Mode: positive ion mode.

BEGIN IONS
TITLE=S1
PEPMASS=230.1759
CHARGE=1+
79.054 100 C6H7+
81.071 927 C6H9+
82.074 80
90.055 999 C3H8NO2+
91.057 63
95.085 80 C7H11+
97.101 25
107.083 27
123.118 212 C9H15+
124.119 22
141.128 440 C9H17O+ (loss of C3H7NO2)
END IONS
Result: Likely formula C12H23NO3 ([M+H]+, ion C12H24NO3+). Class: Carboxylic acids and derivatives. Estimated probability 1.00. Retention time: 336 s.
Ranked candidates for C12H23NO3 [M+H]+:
  Ala-C9:0, CCCCCCCCC(=O)NC(C)C(=O)O (in silico), p=10%
  2-(7-methyloctanoylamino)propanoic acid, CC(C)CCCCCC(=O)NC(C)C(=O)O, p=4%
  not listed, p=86%

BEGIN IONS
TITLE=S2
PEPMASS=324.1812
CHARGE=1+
91.055 75 C7H7+
119.049 139 C8H7O+
123.044 209 C7H7O2+
136.076 999 C8H10NO+
137.079 124
147.046 101
148.048 26
149.024 28
165.055 507 C9H9O3+
166.058 63
167.035 181 C8H7O4+
182.081 198 C9H12NO3+
183.084 26
END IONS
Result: Likely formula C17H25NO5 ([M+H]+, ion C17H26NO5+). Class: Carboxylic acids and derivatives. Estimated probability 0.96. Retention time: 343 s.
Ranked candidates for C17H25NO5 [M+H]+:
  O=C(CCCCCCCO)NC(Cc1ccc(O)cc1)C(=O)O (in silico), p=7%
  CCCCCC(O)CC(=O)NC(Cc1ccc(O)cc1)C(=O)O (in silico), p=4%
  CCCCCCC(O)C(=O)NC(Cc1ccc(O)cc1)C(=O)O (in silico), p=4%
  not listed, p=85%

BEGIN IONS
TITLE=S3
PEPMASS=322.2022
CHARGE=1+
91.055 57 C7H7+ benzyl/tropylium
119.049 148 C8H7O+
123.044 213 C7H7O2+
136.076 999 C8H10NO+ tyrosine immonium
137.079 84
147.044 124 C9H7O2+
165.055 459 C9H9O3+ from *C(Cc1ccc(O)cc1)C(=O)O
166.059 47
182.082 155 C9H12NO3+ from *NC(Cc1ccc(O)cc1)C(=O)O
END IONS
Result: Tyr-C9:0, C18H27NO4, [M+H]+, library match (level 2). SMILES C(CC)CCCCCC(=O)NC(Cc1ccc(O)cc1)C(=O)O Isomers are not excluded. Retention time: 344 s.

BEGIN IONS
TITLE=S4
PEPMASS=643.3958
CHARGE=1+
136.076 459 C8H10NO+
137.079 41
141.128 34
165.055 270 C9H9O3+
166.059 28
182.082 999 C9H12NO3+
183.085 107
276.197 53 C17H26NO2+
322.202 219 C18H28NO4+
323.206 45
END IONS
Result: Ion formula C36H55N2O8+; adduct and structure open. Estimated probability 0.92. Retention time: 344 s.
Ranked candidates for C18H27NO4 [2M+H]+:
  Tyr-C9:0, CCCCCCCCC(=O)NC(Cc1ccc(O)cc1)C(=O)O, p=30%
  N-(7-methyl)octanoyl tyrosine, CC(C)CCCCCC(=O)NC(Cc1ccc(O)cc1)C(=O)O, p=5%
  not listed, p=65%

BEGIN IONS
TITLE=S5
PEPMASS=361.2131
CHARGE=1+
130.065 224 C9H8N+
131.069 21
132.045 123 C8H6NO+
157.076 336 C10H9N2+
158.060 427 C10H8NO+
159.064 56
175.087 999 C10H11N2O+
176.090 105
203.082 112 C11H11N2O2+
204.067 41
221.093 364 C11H13N2O3+
222.096 41
END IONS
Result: Likely formula C20H28N2O4 ([M+H]+, ion C20H29N2O4+). Estimated probability 0.88. Retention time: 350 s.

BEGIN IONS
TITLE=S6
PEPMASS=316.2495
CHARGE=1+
81.070 22
86.061 999 C4H8NO+
87.044 119 C4H7O2+
87.064 32
104.070 109 C4H10NO2+
105.033 31
141.128 39
149.061 40
176.127 36
244.194 20
END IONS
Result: Ion formula C17H34NO4+; adduct and structure open. Estimated probability 0.96. Retention time: 353 s.

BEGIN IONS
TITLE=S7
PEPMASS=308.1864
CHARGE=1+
122.060 30
123.045 34
133.029 32
139.039 362 C7H7O3+
150.056 123 C8H8NO2+
151.039 999 C8H7O3+
152.043 77
158.154 41 C9H20NO+
168.066 68 C8H10NO3+
END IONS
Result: Ion formula C17H26NO4+; adduct and structure open. Estimated probability 0.99. Retention time: 354 s.

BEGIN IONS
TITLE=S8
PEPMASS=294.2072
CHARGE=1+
91.054 182 C7H7+
116.069 24
119.049 153 C8H7O+
137.060 999 C8H9O2+
138.064 103
154.087 65 C8H12NO2+
181.092 37
183.096 30
199.099 24
217.114 45
218.118 23
219.131 39
235.123 37
248.134 55
250.147 93
257.106 24
266.145 26
268.158 162
269.162 22
284.150 26
286.169 139
287.095 45
END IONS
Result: Ion formula C17H28NO3+; adduct and structure open. Class: Phenols. Estimated probability 1.00. Retention time: 358 s.

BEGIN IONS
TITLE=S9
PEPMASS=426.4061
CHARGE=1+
141.128 70 C9H17O+
197.202 105 C12H25N2+
198.186 999 C12H24NO+
199.189 138
212.201 79 C13H26NO+
215.213 26
268.275 89 C16H34N3+
269.260 125 C16H33N2O+
270.262 23
286.286 80 C16H36N3O+
409.382 60
426.406 316 precursor
END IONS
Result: Likely formula C25H51N3O2 ([M+H]+, ion C25H52N3O2+). Class: Fatty Acyls. Estimated probability 0.93. Retention time: 365 s.
Ranked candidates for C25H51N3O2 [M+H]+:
  CCCCCCCCC(=O)NCCCCNCCCNC(=O)CCCCCCCC (in silico), p=14%
  not listed, p=86%

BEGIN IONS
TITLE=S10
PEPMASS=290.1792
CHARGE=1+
81.070 65 C6H9+
85.028 20
87.027 28
102.055 115 C4H8NO2+
104.053 710 C4H10NS+
105.056 61
106.050 28
123.115 36
133.032 999 C5H9O2S+
134.035 65
135.027 50 C8H7S+
141.127 64 C9H17O+
150.059 645 C5H12NO2S+
151.061 44
152.055 21
166.159 144 C11H20N+
196.171 181 C12H22NO+ (loss of C2H6O2S)
242.176 271 C13H24NO3+ (loss of CH4S)
243.177 31
END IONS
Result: Likely formula C14H27NO3S ([M+H]+, ion C14H28NO3S+). Class: Carboxylic acids and derivatives. Estimated probability 0.99. Retention time: 368 s.
Ranked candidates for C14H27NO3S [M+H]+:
  Met-C9:0, CCCCCCCCC(=O)NC(CCSC)C(=O)O (in silico), p=11%
  not listed, p=89%

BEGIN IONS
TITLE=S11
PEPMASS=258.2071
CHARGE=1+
79.055 25
81.071 244 C6H9+
86.060 291 C4H8NO+
95.087 22
100.076 34
101.060 361 C5H9O2+
102.061 24
118.086 999 C5H12NO2+
119.090 42
123.116 114 C9H15+
141.129 124 C9H17O+
142.132 22
212.201 30
END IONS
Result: Ion formula C14H28NO3+; adduct and structure open. Estimated probability 1.00. Retention time: 370 s.

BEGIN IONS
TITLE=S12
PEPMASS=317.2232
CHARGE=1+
130.066 28
132.045 64 C8H6NO+
132.081 89 C9H10N+
142.065 41 C10H8N+
159.092 155 C10H11N2+
160.076 999 C10H10NO+
161.079 102
177.103 264 C10H13N2O+
178.106 26
END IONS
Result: Likely formula C19H28N2O2 ([M+H]+, ion C19H29N2O2+). Class: Indoles and derivatives. Estimated probability 1.00. Retention time: 376 s.
Ranked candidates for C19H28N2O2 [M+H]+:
  CC(C)CCCCCC(=O)NCCc1c[nH]c2ccc(O)cc12 (in silico), p=11%
  C9:0 Serotonin, CCCCCCCCC(=O)NCCc1c[nH]c2ccc(O)cc12 (in silico), p=5%
  not listed, p=84%

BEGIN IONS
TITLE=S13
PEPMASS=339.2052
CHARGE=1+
93.071 24 C7H9+
103.052 11
121.065 486 C8H9O+
122.068 53
138.092 103 C8H12NO+
139.095 10
158.154 13
180.029 15
185.001 18
197.056 13
278.212 103
279.214 19
339.206 999 precursor
END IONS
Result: Likely formula C19H28N2O2 ([M+Na]+, ion C19H28N2NaO2+). Class: Indoles and derivatives. This ion alone may not settle the call. Estimated probability 0.93. Retention time: 377 s.

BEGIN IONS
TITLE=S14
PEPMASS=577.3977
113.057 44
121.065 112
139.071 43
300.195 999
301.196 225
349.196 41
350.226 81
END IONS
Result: No annotation. Retention time: 378 s.

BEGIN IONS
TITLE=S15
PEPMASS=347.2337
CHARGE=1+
130.065 192 C9H8N+
131.068 21
141.128 22
146.060 212 C9H8NO+
147.063 24
157.077 25
158.061 999 C10H8NO+
159.064 120
175.087 74 C10H11N2O+
END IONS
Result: Best ion formula, uncertain: C20H31N2O3+. Estimated probability 0.70. Retention time: 381 s.

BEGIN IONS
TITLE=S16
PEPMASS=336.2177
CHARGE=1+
91.054 38 C7H7+
119.049 94 C8H7O+
136.076 999 C8H10NO+
137.060 317 C8H9O2+
138.064 23
147.045 70 C9H7O2+
179.071 286 C10H11O3+
180.073 20
196.098 128 C10H14NO3+
END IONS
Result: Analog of Tyr-C9:0 (CCCCCCCCC(=O)NC(Cc1ccc(O)cc1)C(=O)O); mass difference +14.0157, +CH2. (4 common, 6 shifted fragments) That gives C19H29NO4 ([M+H]+). Reads as one more CH2 (methylated form or homolog). Retention time: 381 s.

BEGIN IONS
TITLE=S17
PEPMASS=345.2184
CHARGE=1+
118.065 50 C8H8N+
130.065 75 C9H8N+
132.081 109 C9H10N+
142.066 32
144.081 101 C10H10N+
146.060 474 C9H8NO+
147.064 46
159.092 446 C10H11N2+
160.095 47
170.060 72 C11H8NO+
188.071 999 C11H10NO2+
189.075 117
205.098 45 C11H13N2O2+
END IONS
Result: Ion formula C20H29N2O3+; adduct and structure open. Class: Carboxylic acids and derivatives. Estimated probability 0.99. Retention time: 384 s.

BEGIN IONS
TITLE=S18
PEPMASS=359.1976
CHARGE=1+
81.069 24
128.049 46
130.066 305 C9H8N+
132.044 86 C8H6NO+
145.077 34
146.060 723 C9H8NO+
147.064 54
156.044 201 C10H6NO+
157.046 39
157.076 129 C10H9N2+
158.060 999 C10H8NO+
159.065 91
173.071 393 C10H9N2O+
174.056 651 C10H8NO2+
175.061 78
175.085 101
202.050 720 C11H8NO3+
203.053 135
203.104 21
219.078 70 C11H11N2O3+
END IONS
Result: Likely formula C20H26N2O4 ([M+H]+, ion C20H27N2O4+). Class: Carboxylic acids and derivatives. Estimated probability 0.94. Retention time: 388 s.

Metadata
Instrument: maXis
Sample metadata: material: synthetic N-acyl amide mixture from C9:0 fatty acid; run type: standard; method: LC-MS/MS positive mode, maXis Q-ToF
Project: Synthetic mixtures of acyl amides
Tags: acyl amides, lipid
